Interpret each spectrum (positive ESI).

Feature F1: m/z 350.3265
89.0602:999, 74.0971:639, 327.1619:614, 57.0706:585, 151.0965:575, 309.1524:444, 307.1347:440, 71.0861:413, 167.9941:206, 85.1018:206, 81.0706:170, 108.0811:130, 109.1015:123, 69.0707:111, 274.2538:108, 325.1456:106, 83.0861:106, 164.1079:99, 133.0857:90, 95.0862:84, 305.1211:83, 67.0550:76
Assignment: The ion is C19H44NO4+. Class: Organooxygen compounds. Confidence 0.94. Eluted at 10.7 min.
Annotated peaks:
151.0965: C6H15O4+
109.1015: C8H13+
95.0862: C7H11+
85.1018: C6H13+
83.0861: C6H11+
81.0706: C6H9+
71.0861: C5H11+
69.0707: C5H9+
67.0550: C5H7+
57.0706: C4H9+

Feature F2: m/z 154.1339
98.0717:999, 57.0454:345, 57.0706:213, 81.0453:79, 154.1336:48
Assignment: C8H16N3+; most likely C8H15N3 as [M+H]+. No structure assigned. Confidence 0.95. Eluted at 10.9 min.
Annotated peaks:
154.1336: C8H16N3+ precursor
98.0717: C4H8N3+ (loss of C4H8)
81.0453: C4H5N2+ (loss of C4H11N)
57.0706: C4H9+ (loss of C4H7N3)
57.0454: C2H5N2+ (loss of C6H11N)

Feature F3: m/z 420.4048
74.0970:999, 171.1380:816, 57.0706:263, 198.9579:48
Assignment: Unassigned. Eluted at 10.9 min.

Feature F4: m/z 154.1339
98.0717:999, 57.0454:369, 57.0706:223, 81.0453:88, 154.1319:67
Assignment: C8H16N3+; most likely C8H15N3 as [M+H]+. No structure assigned. Confidence 0.95. Eluted at 11.0 min.
Annotated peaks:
98.0717: C4H8N3+ (loss of C4H8)
81.0453: C4H5N2+ (loss of C4H11N)
57.0706: C4H9+ (loss of C4H7N3)
57.0454: C2H5N2+ (loss of C6H11N)

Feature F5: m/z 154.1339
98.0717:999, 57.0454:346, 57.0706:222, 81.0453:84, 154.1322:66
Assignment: C8H16N3+; most likely C8H15N3 as [M+H]+. No structure assigned. Confidence 0.95. Eluted at 11.2 min.
Annotated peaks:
98.0717: C4H8N3+ (loss of C4H8)
81.0453: C4H5N2+ (loss of C4H11N)
57.0706: C4H9+ (loss of C4H7N3)
57.0454: C2H5N2+ (loss of C6H11N)

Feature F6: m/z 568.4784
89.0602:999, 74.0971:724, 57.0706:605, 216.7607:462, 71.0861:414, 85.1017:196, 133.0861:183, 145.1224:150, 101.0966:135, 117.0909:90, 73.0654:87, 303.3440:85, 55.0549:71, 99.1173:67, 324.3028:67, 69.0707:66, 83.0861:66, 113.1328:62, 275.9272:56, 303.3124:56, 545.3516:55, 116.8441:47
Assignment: The ion is C30H66NO8+. Class: Organooxygen compounds. Confidence 1.00. Eluted at 11.2 min.
Annotated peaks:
145.1224: C8H17O2+
117.0909: C6H13O2+
113.1328: C8H17+
101.0966: C6H13O+
99.1173: C7H15+
85.1017: C6H13+
83.0861: C6H11+
73.0654: C4H9O+
71.0861: C5H11+
69.0707: C5H9+
57.0706: C4H9+
55.0549: C4H7+

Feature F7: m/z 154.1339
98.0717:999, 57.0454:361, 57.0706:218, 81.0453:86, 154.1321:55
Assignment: C8H16N3+; most likely C8H15N3 as [M+H]+. No structure assigned. Confidence 0.95. Eluted at 11.3 min.
Annotated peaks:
98.0717: C4H8N3+ (loss of C4H8)
81.0453: C4H5N2+ (loss of C4H11N)
57.0706: C4H9+ (loss of C4H7N3)
57.0454: C2H5N2+ (loss of C6H11N)

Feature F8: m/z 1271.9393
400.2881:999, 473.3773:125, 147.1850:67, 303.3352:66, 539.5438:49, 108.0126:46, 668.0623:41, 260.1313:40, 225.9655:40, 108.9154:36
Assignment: Unassigned. Eluted at 11.4 min.

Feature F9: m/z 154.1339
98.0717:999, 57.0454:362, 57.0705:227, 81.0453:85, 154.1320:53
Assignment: C8H16N3+; most likely C8H15N3 as [M+H]+. No structure assigned. Confidence 0.95. Eluted at 11.4 min.
Annotated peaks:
98.0717: C4H8N3+ (loss of C4H8)
81.0453: C4H5N2+ (loss of C4H11N)
57.0705: C4H9+ (loss of C4H7N3)
57.0454: C2H5N2+ (loss of C6H11N)

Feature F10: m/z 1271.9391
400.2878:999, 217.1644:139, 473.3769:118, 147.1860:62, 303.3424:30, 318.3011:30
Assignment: No annotation. Eluted at 11.5 min.

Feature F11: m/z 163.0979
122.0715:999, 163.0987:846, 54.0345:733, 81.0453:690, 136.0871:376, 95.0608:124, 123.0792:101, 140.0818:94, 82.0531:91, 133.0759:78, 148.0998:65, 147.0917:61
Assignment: The ion is C8H11N4+. Confidence 1.00. Eluted at 11.5 min.
Annotated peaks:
163.0987: C8H11N4+ precursor
136.0871: C7H10N3+ (loss of HCN)
123.0792: C6H9N3+•
122.0715: C6H8N3+ (loss of C2H3N)
95.0608: C5H7N2+ (loss of C3H4N2)
81.0453: C4H5N2+ (loss of C4H6N2)
54.0345: C3H4N+

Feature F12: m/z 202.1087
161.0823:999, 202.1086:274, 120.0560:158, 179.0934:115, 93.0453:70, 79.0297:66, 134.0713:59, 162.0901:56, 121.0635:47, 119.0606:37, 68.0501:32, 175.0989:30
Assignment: The ion is C10H12N5+. Confidence 0.99. Eluted at 11.5 min.
Annotated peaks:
202.1086: C10H12N5+ precursor
161.0823: C8H9N4+ (loss of C2H3N)
134.0713: C7H8N3+ (loss of C3H4N2)
120.0560: C6H6N3+ (loss of C4H6N2)
93.0453: C5H5N2+
79.0297: C4H3N2+

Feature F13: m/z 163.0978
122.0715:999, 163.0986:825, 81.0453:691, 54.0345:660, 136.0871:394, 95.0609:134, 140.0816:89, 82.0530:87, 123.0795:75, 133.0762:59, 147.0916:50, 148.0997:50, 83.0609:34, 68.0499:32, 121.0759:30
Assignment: The ion is C8H11N4+. Confidence 1.00. Eluted at 11.6 min.
Annotated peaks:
163.0986: C8H11N4+ precursor
136.0871: C7H10N3+ (loss of HCN)
122.0715: C6H8N3+ (loss of C2H3N)
95.0609: C5H7N2+ (loss of C3H4N2)
81.0453: C4H5N2+ (loss of C4H6N2)
54.0345: C3H4N+

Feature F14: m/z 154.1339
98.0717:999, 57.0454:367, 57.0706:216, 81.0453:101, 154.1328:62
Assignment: C8H16N3+; most likely C8H15N3 as [M+H]+. No structure assigned. Confidence 0.95. Eluted at 11.6 min.
Annotated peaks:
154.1328: C8H16N3+ precursor
98.0717: C4H8N3+ (loss of C4H8)
81.0453: C4H5N2+ (loss of C4H11N)
57.0706: C4H9+ (loss of C4H7N3)
57.0454: C2H5N2+ (loss of C6H11N)

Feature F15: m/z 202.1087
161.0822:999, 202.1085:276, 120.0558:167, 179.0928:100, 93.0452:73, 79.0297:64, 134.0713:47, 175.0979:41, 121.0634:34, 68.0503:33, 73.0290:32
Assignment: The ion is C10H12N5+. Confidence 0.99. Eluted at 11.7 min.
Annotated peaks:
202.1085: C10H12N5+ precursor
175.0979: C9H11N4+ (loss of HCN)
161.0822: C8H9N4+ (loss of C2H3N)
134.0713: C7H8N3+ (loss of C3H4N2)
120.0558: C6H6N3+ (loss of C4H6N2)
93.0452: C5H5N2+
79.0297: C4H3N2+

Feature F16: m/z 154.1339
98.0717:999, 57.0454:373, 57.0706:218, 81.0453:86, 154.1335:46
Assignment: C8H16N3+; most likely C8H15N3 as [M+H]+. No structure assigned. Confidence 0.95. Eluted at 11.7 min.
Annotated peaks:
154.1335: C8H16N3+ precursor
98.0717: C4H8N3+ (loss of C4H8)
81.0453: C4H5N2+ (loss of C4H11N)
57.0706: C4H9+ (loss of C4H7N3)
57.0454: C2H5N2+ (loss of C6H11N)

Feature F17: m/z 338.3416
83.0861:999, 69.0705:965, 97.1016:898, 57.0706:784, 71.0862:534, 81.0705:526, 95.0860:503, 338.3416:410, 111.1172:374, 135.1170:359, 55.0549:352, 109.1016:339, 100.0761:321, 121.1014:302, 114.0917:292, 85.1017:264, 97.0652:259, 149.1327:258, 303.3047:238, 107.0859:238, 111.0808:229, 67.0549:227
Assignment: The ion is C22H44NO+. Class: Fatty Acyls. May be an in-source fragment. Confidence 1.00. Eluted at 11.8 min.
Annotated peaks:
338.3416: C22H44NO+ precursor
303.3047: C22H39+ (loss of H2O + NH3)
149.1327: C11H17+
135.1170: C10H15+
121.1014: C9H13+
114.0917: C6H12NO+
111.1172: C8H15+
111.0808: C7H11O+
109.1016: C8H13+
107.0859: C8H11+
100.0761: C5H10NO+
97.1016: C7H13+
97.0652: C6H9O+
95.0860: C7H11+
85.1017: C6H13+
83.0861: C6H11+
81.0705: C6H9+
71.0862: C5H11+
69.0705: C5H9+
67.0549: C5H7+
57.0706: C4H9+
55.0549: C4H7+

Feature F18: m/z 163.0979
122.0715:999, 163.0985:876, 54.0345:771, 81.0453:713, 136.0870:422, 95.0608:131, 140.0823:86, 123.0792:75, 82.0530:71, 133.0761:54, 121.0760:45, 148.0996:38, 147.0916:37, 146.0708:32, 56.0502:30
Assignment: The ion is C8H11N4+. Confidence 1.00. Eluted at 11.8 min.
Annotated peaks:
163.0985: C8H11N4+ precursor
136.0870: C7H10N3+ (loss of HCN)
122.0715: C6H8N3+ (loss of C2H3N)
121.0760: C7H9N2+ (loss of CH2N2)
95.0608: C5H7N2+ (loss of C3H4N2)
81.0453: C4H5N2+ (loss of C4H6N2)
54.0345: C3H4N+

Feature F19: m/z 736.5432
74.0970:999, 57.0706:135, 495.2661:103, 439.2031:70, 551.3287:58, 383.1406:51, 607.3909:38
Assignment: Not annotated. Eluted at 11.8 min.

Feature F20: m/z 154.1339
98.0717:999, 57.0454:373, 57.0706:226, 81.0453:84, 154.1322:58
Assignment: C8H16N3+; most likely C8H15N3 as [M+H]+. No structure assigned. Confidence 0.95. Eluted at 11.8 min.
Annotated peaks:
98.0717: C4H8N3+ (loss of C4H8)
81.0453: C4H5N2+ (loss of C4H11N)
57.0706: C4H9+ (loss of C4H7N3)
57.0454: C2H5N2+ (loss of C6H11N)

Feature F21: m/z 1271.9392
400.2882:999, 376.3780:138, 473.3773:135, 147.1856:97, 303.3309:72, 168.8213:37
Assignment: Unknown. Eluted at 11.8 min.

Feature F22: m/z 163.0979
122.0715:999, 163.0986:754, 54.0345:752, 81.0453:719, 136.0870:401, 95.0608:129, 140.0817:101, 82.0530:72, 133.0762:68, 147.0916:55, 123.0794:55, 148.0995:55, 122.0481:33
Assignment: The ion is C8H11N4+. Confidence 1.00. Eluted at 11.9 min.
Annotated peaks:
163.0986: C8H11N4+ precursor
136.0870: C7H10N3+ (loss of HCN)
122.0715: C6H8N3+ (loss of C2H3N)
95.0608: C5H7N2+ (loss of C3H4N2)
81.0453: C4H5N2+ (loss of C4H6N2)
54.0345: C3H4N+

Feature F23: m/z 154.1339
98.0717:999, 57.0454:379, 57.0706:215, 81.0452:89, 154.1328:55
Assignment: C8H16N3+; most likely C8H15N3 as [M+H]+. No structure assigned. Confidence 0.95. Eluted at 11.9 min.
Annotated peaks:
154.1328: C8H16N3+ precursor
98.0717: C4H8N3+ (loss of C4H8)
81.0452: C4H5N2+ (loss of C4H11N)
57.0706: C4H9+ (loss of C4H7N3)
57.0454: C2H5N2+ (loss of C6H11N)

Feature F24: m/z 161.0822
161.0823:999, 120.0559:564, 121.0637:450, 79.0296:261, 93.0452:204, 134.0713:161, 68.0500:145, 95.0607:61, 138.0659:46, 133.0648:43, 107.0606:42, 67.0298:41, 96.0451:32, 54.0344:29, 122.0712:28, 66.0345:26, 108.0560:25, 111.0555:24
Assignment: The ion is C8H9N4+. Confidence 1.00. Eluted at 12.0 min.
Annotated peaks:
161.0823: C8H9N4+ precursor
134.0713: C7H8N3+ (loss of HCN)
122.0712: C6H8N3+ (loss of C2HN)
121.0637: C6H7N3+•
120.0559: C6H6N3+ (loss of C2H3N)
108.0560: C5H6N3+ (loss of C3H3N)
107.0606: C6H7N2+ (loss of C2H2N2)
95.0607: C5H7N2+ (loss of C3H2N2)
93.0452: C5H5N2+ (loss of C3H4N2)
79.0296: C4H3N2+ (loss of C4H6N2)
68.0500: C4H6N+ (loss of C4H3N3)
67.0298: C3H3N2+ (loss of C5H6N2)
66.0345: C4H4N+ (loss of C4H5N3)
54.0344: C3H4N+

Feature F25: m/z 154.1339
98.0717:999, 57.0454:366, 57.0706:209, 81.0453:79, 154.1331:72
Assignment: C8H16N3+; most likely C8H15N3 as [M+H]+. No structure assigned. Confidence 0.95. Eluted at 12.0 min.
Annotated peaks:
154.1331: C8H16N3+ precursor
98.0717: C4H8N3+ (loss of C4H8)
81.0453: C4H5N2+ (loss of C4H11N)
57.0706: C4H9+ (loss of C4H7N3)
57.0454: C2H5N2+ (loss of C6H11N)

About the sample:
Instrument: Q Exactive HF
Preparation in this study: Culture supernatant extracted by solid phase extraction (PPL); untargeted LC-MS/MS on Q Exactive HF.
Material: culture supernatant
Extract: solid phase extraction (PPL)
Data set: Iron Oxidizing Bacteria Exo-Metabolomics
